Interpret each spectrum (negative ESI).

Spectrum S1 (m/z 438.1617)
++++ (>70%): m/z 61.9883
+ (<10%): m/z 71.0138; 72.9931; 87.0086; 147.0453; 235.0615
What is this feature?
Formula only (level 4): ion C17H28NO12-; adduct uncertain. CE 27.5.
Peak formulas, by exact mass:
  147.0453 C9H7O2-

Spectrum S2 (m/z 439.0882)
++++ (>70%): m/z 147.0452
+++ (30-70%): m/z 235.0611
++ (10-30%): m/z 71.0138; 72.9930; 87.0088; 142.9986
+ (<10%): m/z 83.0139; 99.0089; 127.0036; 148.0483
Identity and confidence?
Tentative composition C19H19O12-. CE 27.5.
Peak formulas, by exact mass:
  235.0611 C12H11O5-
  147.0452 C9H7O2-
  142.9986 C5H3O5-
  127.0036 C5H3O4-
  99.0089 C4H3O3-
  87.0088 C3H3O3-
  83.0139 C4H3O2-
  72.9930 C2HO3-
  71.0138 C3H3O2-

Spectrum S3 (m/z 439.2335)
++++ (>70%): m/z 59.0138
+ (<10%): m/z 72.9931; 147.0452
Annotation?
Ion C23H35O8-, likely [M-H]- of C23H36O8; structure open. CE 27.5.
Peak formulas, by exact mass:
  72.9931 C2HO3-
  59.0138 C2H3O2-

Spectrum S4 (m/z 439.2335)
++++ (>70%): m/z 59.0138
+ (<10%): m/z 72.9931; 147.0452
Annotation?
Ion C23H35O8-, likely [M-H]- of C23H36O8; structure open. CE 27.5.
Peak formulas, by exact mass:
  72.9931 C2HO3-
  59.0138 C2H3O2-

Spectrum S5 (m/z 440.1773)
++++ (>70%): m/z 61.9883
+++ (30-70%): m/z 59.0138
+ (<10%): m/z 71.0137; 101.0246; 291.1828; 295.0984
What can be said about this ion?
The ion is best explained as C17H30NO12-. CE 27.5.
Peak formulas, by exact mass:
  71.0137 C3H3O2-
  59.0138 C2H3O2-

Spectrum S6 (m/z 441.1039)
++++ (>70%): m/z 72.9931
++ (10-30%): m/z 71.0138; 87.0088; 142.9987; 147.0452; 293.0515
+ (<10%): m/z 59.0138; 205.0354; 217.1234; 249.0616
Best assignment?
Tentative composition C19H21O12-. CE 27.5.
Peak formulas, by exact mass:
  293.0515 C10H13O10-
  249.0616 C9H13O8-
  217.1234 C14H17O2-
  205.0354 C7H9O7-
  147.0452 C9H7O2-
  142.9987 C5H3O5-
  87.0088 C3H3O3-
  72.9931 C2HO3-
  71.0138 C3H3O2-
  59.0138 C2H3O2-

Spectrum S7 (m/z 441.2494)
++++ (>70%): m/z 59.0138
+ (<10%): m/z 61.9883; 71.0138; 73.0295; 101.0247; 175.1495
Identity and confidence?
Composition C23H37O8-; not identified further. CE 27.5.
Peak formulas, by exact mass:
  59.0138 C2H3O2-

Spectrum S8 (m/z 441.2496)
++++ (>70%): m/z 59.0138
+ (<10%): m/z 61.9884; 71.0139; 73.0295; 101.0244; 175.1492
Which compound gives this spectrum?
Composition C23H37O8-; not identified further. CE 27.5.
Peak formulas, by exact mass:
  59.0138 C2H3O2-

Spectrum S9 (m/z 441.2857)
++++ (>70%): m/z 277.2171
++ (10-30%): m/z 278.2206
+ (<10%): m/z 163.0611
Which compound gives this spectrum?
Ion C24H41O7-, likely [M-H]- of C24H42O7; structure open. Class: Fatty Acyls. CE 27.5.
Peak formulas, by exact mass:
  277.2171 C18H29O2-

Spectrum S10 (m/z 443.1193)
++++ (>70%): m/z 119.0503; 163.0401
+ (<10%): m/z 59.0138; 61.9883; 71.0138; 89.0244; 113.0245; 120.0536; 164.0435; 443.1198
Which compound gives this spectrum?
Ion C19H23O12-, likely [M-H]- of C19H24O12; structure open. CE 27.5.
Peak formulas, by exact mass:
  443.1198 precursor
  163.0401 C9H7O3-
  119.0503 C8H7O-
  71.0138 C3H3O2-
  59.0138 C2H3O2-

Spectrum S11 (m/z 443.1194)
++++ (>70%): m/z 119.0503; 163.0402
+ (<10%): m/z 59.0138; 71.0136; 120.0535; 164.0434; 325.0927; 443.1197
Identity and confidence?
Ion C19H23O12-, likely [M-H]- of C19H24O12; structure open. Class: Organooxygen compounds. CE 27.5.
Peak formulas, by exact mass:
  443.1197 precursor
  325.0927 C15H17O8-
  163.0402 C9H7O3-
  119.0503 C8H7O-

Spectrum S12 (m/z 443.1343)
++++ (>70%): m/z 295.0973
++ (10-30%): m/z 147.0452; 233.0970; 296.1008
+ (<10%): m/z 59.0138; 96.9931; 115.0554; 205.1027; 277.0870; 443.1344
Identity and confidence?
Ion C23H23O9-, likely [M-H]- of C23H24O9; structure open. CE 27.5.
Chance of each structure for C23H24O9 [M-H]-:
  O=C(O)C1C(c2ccccc2)C(C(=O)OC2OC(O)C(O)C(O)C2O)C1c1ccccc1 (in silico) (10%)
  not listed (90%)
Peak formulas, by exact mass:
  443.1344 precursor
  295.0973 C18H15O4-
  277.0870 C18H13O3-
  233.0970 C17H13O-
  147.0452 C9H7O2-
  115.0554 C9H7-
  96.9931 C4HO3-
  59.0138 C2H3O2-

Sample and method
Study organism: Euonymus alatus
MS platform: Q Exactive
Dataset: Reference metabolome of Euonymus alatus, several tissues, redundant spectra removed
